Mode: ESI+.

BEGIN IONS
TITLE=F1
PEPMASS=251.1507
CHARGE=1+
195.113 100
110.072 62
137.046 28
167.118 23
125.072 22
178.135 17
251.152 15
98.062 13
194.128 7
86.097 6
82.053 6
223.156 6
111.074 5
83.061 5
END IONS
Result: Likely formula C12H18N4O2 ([M+H]+, ion C12H19N4O2+). Class: Carboxylic acids and derivatives. Elutes at 0.9 min.
Assigned peaks: 83.061: C4H7N2+ | 86.097: C5H12N+ | 110.072: C5H8N3+ | 125.072: C6H9N2O+ | 137.046: C5H5N4O+ | 167.118: C9H15N2O+ | 178.135: C10H16N3+ | 194.128: C10H16N3O+ | 195.113: C10H15N2O2+ | 223.156: C11H19N4O+ | 251.152: C12H19N4O2+ precursor
Chance of each structure for C12H18N4O2 [M+H]+: Cyclo(histidyl-leucyl), CC(C)CC1NC(=O)C(Cc2cnc[nH]2)NC1=O: 0.37 | something else: 0.63

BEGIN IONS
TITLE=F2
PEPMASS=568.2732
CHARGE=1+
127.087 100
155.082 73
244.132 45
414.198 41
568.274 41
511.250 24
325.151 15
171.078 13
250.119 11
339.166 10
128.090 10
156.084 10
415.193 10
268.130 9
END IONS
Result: Likely formula C24H37N7O9 ([M+H]+, ion C24H38N7O9+). Class: Polypeptides. Elutes at 1.2 min.
Assigned peaks: 127.087: C6H11N2O+ | 155.082: C7H11N2O2+ | 244.132: C11H14N7+ | 250.119: C12H16N3O3+ | 414.198: C17H28N5O7+ | 415.193: C16H27N6O7+ | 511.250: C22H35N6O8+ | 568.274: C24H38N7O9+ precursor

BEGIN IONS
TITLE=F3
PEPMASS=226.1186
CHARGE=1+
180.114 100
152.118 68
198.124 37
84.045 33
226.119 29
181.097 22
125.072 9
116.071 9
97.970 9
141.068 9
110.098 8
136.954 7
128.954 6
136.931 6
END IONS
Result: Likely formula C10H15N3O3 ([M+H]+, ion C10H16N3O3+). Class: Carboxylic acids and derivatives. Elutes at 1.5 min.
Assigned peaks: 84.045: C4H6NO+ | 116.071: C5H10NO2+ | 152.118: C8H14N3+ | 180.114: C9H14N3O+ | 181.097: C9H13N2O2+ | 198.124: C9H16N3O2+ | 226.119: C10H16N3O3+ precursor

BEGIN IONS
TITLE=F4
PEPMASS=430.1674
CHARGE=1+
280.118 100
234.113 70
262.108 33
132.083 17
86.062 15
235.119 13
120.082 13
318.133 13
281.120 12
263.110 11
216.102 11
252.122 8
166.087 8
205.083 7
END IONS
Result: Likely formula C19H27NO10 ([M+H]+, ion C19H28NO10+). Elutes at 1.5 min.
Assigned peaks: 120.082: C8H10N+ | 166.087: C9H12NO2+ | 216.102: C13H14NO2+ | 234.113: C13H16NO3+ | 252.122: C13H18NO4+ | 262.108: C14H16NO4+ | 280.118: C14H18NO5+ | 318.133: C17H20NO5+

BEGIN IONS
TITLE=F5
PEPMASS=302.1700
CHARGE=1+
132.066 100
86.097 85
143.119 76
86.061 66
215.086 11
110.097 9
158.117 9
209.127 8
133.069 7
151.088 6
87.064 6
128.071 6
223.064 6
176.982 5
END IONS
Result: Likely formula C13H23N3O5 ([M+H]+, ion C13H24N3O5+). Elutes at 1.6 min.
Assigned peaks: 86.061: C4H8NO+ | 86.097: C5H12N+ | 110.097: C7H12N+ | 128.071: C6H10NO2+ | 132.066: C5H10NO3+ | 143.119: C7H15N2O+ | 151.088: C8H11N2O+ | 158.117: C8H16NO2+
Chance of each structure for C13H23N3O5 [M+H]+: CC(C)CC(NC(=O)CN)C(=O)N1CC(O)CC1C(=O)O: 0.27 | CCC(C)C(NC(=O)CN)C(=O)N1CC(O)CC1C(=O)O (in silico): 0.06 | something else: 0.67

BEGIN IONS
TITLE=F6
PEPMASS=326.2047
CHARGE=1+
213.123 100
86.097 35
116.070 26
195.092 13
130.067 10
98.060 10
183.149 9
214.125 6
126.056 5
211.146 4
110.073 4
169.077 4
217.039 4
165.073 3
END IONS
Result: The ion is C11H28N5O6+. May be an in-source fragment. Elutes at 2.2 min.
Assigned peaks: 86.097: C5H12N+ | 98.060: C5H8NO+ | 116.070: C5H10NO2+ | 126.056: C6H8NO2+ | 183.149: C10H19N2O+

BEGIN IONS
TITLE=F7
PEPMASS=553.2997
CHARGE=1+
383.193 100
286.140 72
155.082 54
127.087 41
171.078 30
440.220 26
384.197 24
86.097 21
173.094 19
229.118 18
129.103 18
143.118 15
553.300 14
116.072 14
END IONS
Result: Likely formula C25H40N6O8 ([M+H]+, ion C25H41N6O8+). Class: Polypeptides. Elutes at 2.4 min.
Assigned peaks: 86.097: C5H12N+ | 127.087: C6H11N2O+ | 129.103: C6H13N2O+ | 143.118: C7H15N2O+ | 155.082: C7H11N2O2+ | 171.078: C7H11N2O3+ | 229.118: C10H17N2O4+ | 286.140: C12H20N3O5+ | 383.193: C17H27N4O6+ | 440.220: C24H30N3O5+ | 553.300: C25H41N6O8+ precursor

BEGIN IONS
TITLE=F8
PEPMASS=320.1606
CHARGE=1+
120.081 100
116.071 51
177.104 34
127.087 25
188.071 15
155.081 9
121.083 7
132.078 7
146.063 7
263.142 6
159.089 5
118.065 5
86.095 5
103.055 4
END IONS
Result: Likely formula C16H21N3O4 ([M+H]+, ion C16H22N3O4+). Elutes at 2.4 min.
Assigned peaks: 103.055: C8H7+ | 116.071: C5H10NO2+ | 118.065: C8H8N+ | 120.081: C8H10N+ | 127.087: C6H11N2O+ | 177.104: C10H13N2O+ | 188.071: C11H10NO2+
Chance of each structure for C16H21N3O4 [M+H]+: Gly-Phe-Pro, NCC(=O)NC(Cc1ccccc1)C(=O)N1CCCC1C(=O)O: 0.11 | Gly-Pro-Phe, NCC(=O)N1CCCC1C(=O)NC(Cc1ccccc1)C(=O)O: 0.05 | something else: 0.84

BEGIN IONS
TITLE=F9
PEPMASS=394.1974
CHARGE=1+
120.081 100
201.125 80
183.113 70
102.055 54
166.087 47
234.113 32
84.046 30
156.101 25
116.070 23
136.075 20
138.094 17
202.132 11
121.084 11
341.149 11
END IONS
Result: Level 3: C19H27N3O6 | [M+H]+ | Glu-Val-Phe or isomer | CC(C)C(NC(=O)C(N)CCC(=O)O)C(=O)NC(Cc1ccccc1)C(=O)O. Elutes at 2.5 min.
Assigned peaks: 102.055: C4H8NO2+ | 116.070: C5H10NO2+ | 120.081: C8H10N+ | 136.075: C8H10NO+ | 166.087: C9H12NO2+ | 183.113: C9H15N2O2+ | 201.125: C9H17N2O3+

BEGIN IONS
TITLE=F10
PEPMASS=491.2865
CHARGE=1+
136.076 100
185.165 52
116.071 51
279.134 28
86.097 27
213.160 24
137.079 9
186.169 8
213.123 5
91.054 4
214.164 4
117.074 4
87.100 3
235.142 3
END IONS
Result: Likely formula C25H38N4O6 ([M+H]+, ion C25H39N4O6+). Class: Polypeptides. Elutes at 2.5 min.
Assigned peaks: 86.097: C5H12N+ | 91.054: C7H7+ | 116.071: C5H10NO2+ | 136.076: C8H10NO+ | 185.165: C10H21N2O+ | 213.123: C10H17N2O3+ | 213.160: C11H21N2O2+ | 279.134: C14H19N2O4+
Chance of each structure for C25H38N4O6 [M+H]+: CC(C)CC(N)C(=O)NC(C(=O)NC(Cc1ccc(O)cc1)C(=O)N1CCCC1C(=O)O)C(C)C (in silico): 0.08 | CCC(C)C(N)C(=O)NC(C(=O)NC(Cc1ccc(O)cc1)C(=O)N1CCCC1C(=O)O)C(C)C (in silico): 0.03 | something else: 0.89

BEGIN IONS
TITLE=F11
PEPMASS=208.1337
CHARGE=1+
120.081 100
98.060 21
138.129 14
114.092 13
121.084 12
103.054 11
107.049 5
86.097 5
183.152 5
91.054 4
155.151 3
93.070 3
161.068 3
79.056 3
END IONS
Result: The ion is C12H18NO2+. Class: Carboxylic acids and derivatives. Elutes at 2.7 min.
Assigned peaks: 86.097: C5H12N+ | 91.054: C7H7+ | 98.060: C5H8NO+ | 103.054: C8H7+ | 107.049: C7H7O+ | 114.092: C6H12NO+ | 120.081: C8H10N+

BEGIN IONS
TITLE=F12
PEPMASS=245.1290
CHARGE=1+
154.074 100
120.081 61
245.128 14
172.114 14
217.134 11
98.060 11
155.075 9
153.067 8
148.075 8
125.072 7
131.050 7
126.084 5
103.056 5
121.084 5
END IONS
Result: The ion is C14H17N2O2+. Class: Carboxylic acids and derivatives. Elutes at 2.7 min.
Assigned peaks: 98.060: C5H8NO+ | 120.081: C8H10N+ | 125.072: C6H9N2O+ | 131.050: C9H7O+ | 153.067: C7H9N2O2+ | 154.074: C7H10N2O2+• | 217.134: C13H17N2O+ | 245.128: C14H17N2O2+ precursor

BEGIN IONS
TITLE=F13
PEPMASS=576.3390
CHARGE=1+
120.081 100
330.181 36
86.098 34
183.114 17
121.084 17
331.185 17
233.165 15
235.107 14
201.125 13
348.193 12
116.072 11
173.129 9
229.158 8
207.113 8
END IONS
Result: Likely formula C29H45N5O7 ([M+H]+, ion C29H46N5O7+). Class: Polypeptides. Elutes at 3.1 min.
Assigned peaks: 120.081: C8H10N+ | 173.129: C8H17N2O2+ | 183.114: C9H15N2O2+ | 201.125: C12H15N3+• | 207.113: C11H15N2O2+ | 233.165: C14H21N2O+ | 235.107: C12H15N2O3+ | 330.181: C18H24N3O3+ | 348.193: C18H26N3O4+
Chance of each structure for C29H45N5O7 [M+H]+: CCC(C)C(NC(=O)C(CC(C)C)NC(=O)C(CO)NC(=O)C(N)Cc1ccccc1)C(=O)N1CCCC1C(=O)O (in silico): 0.06 | CCC(C)C(NC(=O)C(N)Cc1ccccc1)C(=O)NC(CO)C(=O)NC(C(=O)N1CCCC1C(=O)O)C(C)CC (in silico): 0.04 | something else: 0.90

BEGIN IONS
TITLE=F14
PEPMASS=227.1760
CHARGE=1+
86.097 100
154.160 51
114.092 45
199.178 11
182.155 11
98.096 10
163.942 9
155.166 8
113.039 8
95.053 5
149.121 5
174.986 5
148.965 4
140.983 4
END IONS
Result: Likely formula C12H22N2O2 ([M+H]+, ion C12H23N2O2+). Class: Carboxylic acids and derivatives. Elutes at 3.2 min.
Assigned peaks: 86.097: C5H12N+ | 98.096: C6H12N+ | 113.039: C9H5+ | 114.092: C6H12NO+ | 154.160: C10H20N+ | 182.155: C11H20NO+
Chance of each structure for C12H22N2O2 [M+H]+: Cyclo(L-leucyl-leucyl), CC(C)CC1NC(=O)C(CC(C)C)NC1=O: 0.51 | Cyclo-(Leu-Ile), CCC(C)C1N=C(O)C(CC(C)C)N=C1O: 0.04 | something else: 0.45

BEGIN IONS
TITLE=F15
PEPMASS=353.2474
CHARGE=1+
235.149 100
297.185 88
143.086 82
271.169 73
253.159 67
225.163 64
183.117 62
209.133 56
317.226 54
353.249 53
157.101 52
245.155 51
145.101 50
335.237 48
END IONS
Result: The ion is C24H33O2+. Class: Steroids and steroid derivatives. Elutes at 4.4 min.
Assigned peaks: 143.086: C11H11+ | 145.101: C11H13+ | 157.101: C12H13+ | 183.117: C14H15+ | 209.133: C16H17+ | 225.163: C17H21+ | 235.149: C18H19+ | 245.155: C16H21O2+ | 253.159: C18H21O+ | 271.169: C18H23O2+ | 297.185: C20H25O2+ | 317.226: C24H29+ | 335.237: C24H31O+ | 353.249: C24H33O2+ precursor

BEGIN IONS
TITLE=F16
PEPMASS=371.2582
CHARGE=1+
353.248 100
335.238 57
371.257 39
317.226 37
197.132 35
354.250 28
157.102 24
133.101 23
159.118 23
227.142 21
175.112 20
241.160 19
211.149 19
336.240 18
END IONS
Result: The ion is C24H35O3+. Class: Steroids and steroid derivatives. Elutes at 4.4 min.
Assigned peaks: 133.101: C10H13+ | 157.102: C12H13+ | 159.118: C12H15+ | 175.112: C12H15O+ | 197.132: C15H17+ | 211.149: C16H19+ | 241.160: C17H21O+ | 317.226: C24H29+ | 335.238: C24H31O+ | 353.248: C24H33O2+ | 371.257: C24H35O3+ precursor

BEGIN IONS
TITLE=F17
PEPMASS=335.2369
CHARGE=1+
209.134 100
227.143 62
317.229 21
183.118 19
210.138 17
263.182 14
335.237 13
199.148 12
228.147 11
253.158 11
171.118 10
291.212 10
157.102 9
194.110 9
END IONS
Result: The ion is C24H31O+. Elutes at 4.5 min.
Assigned peaks: 157.102: C12H13+ | 171.118: C13H15+ | 183.118: C14H15+ | 199.148: C15H19+ | 209.134: C16H17+ | 227.143: C16H19O+ | 253.158: C18H21O+ | 291.212: C22H27+ | 317.229: C24H29+ | 335.237: C24H31O+ precursor

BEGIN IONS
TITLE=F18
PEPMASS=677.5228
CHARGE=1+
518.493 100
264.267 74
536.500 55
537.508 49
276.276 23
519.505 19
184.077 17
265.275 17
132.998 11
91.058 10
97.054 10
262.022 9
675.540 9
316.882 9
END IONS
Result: The ion is C36H74N2O7P+. Elutes at 6.6 min.
Assigned peaks: 184.077: C12H10NO+ | 518.493: C34H64NO2+

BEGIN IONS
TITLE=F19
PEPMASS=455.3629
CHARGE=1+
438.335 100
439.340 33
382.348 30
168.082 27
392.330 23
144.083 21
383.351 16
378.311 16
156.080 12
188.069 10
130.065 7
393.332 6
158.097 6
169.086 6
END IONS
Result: Likely formula C29H46N2O2 ([M+H]+, ion C29H47N2O2+). Elutes at 6.6 min.
Assigned peaks: 130.065: C9H8N+ | 156.080: C11H10N+ | 158.097: C11H12N+ | 168.082: C12H10N+ | 382.348: C27H44N+ | 392.330: C28H42N+ | 438.335: C29H44NO2+
Chance of each structure for C29H46N2O2 [M+H]+: CCCCCCCCCCCCCCCCCC1NC(C(=O)O)Cc2c1[nH]c1ccccc21 (in silico): 0.20 | something else: 0.80

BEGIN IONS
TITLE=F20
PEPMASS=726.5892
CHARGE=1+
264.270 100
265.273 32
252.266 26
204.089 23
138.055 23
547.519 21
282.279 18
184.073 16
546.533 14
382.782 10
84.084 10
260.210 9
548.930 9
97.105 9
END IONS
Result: HexCer 18:1;O2/18:1, C42H79NO8, [M+H]+; hexosylceramide by its class-specific fragments. Elutes at 6.6 min.
Assigned peaks: 138.055: C7H8NO2+ | 264.270: C18H34N+ | 282.279: C18H36NO+

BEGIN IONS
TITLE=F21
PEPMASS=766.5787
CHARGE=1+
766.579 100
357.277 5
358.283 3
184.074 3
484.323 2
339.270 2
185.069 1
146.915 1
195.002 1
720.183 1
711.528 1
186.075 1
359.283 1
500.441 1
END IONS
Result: ether phosphatidylcholine; PC O-36:5; C44H80NO7P; [M+H]+. Elutes at 6.7 min.
Assigned peaks: 184.074: C5H15NO4P+ | 185.069: C8H11NO4+• | 339.270: C24H35O+ | 484.323: C26H47NO5P+ | 766.579: C44H81NO7P+ precursor

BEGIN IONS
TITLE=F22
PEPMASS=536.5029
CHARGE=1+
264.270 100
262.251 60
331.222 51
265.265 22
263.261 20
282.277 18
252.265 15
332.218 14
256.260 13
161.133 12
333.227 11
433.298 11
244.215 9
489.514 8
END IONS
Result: Head-group and chain ions give ceramide: Cer 18:1;O2/16:1, C34H65NO3, [M+H]+. Elutes at 6.8 min.
Assigned peaks: 161.133: C12H17+ | 264.270: C18H34N+

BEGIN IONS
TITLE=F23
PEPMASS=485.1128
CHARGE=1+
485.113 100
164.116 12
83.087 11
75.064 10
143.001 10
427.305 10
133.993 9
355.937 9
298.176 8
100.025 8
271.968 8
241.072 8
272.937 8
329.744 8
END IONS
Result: The ion is C23H21F3N2NaO3S+. Another ion of the same compound would help confirm this. Elutes at 6.8 min.
Assigned peaks: 241.072: C9H15F2O3S+ | 485.113: C23H21F3N2NaO3S+ precursor

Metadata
Organism: Bacteroides caccae
Acquired on: maXis
Medium: fecal culture medium with bile salts
Time: 72 h anaerobic incubation
Method: polar C18 reverse phase, positive ESI, maXis Q-ToF
Strain: Bacteroides caccae CL03T12C61
Material: bacterial culture
Extract: methanol
Data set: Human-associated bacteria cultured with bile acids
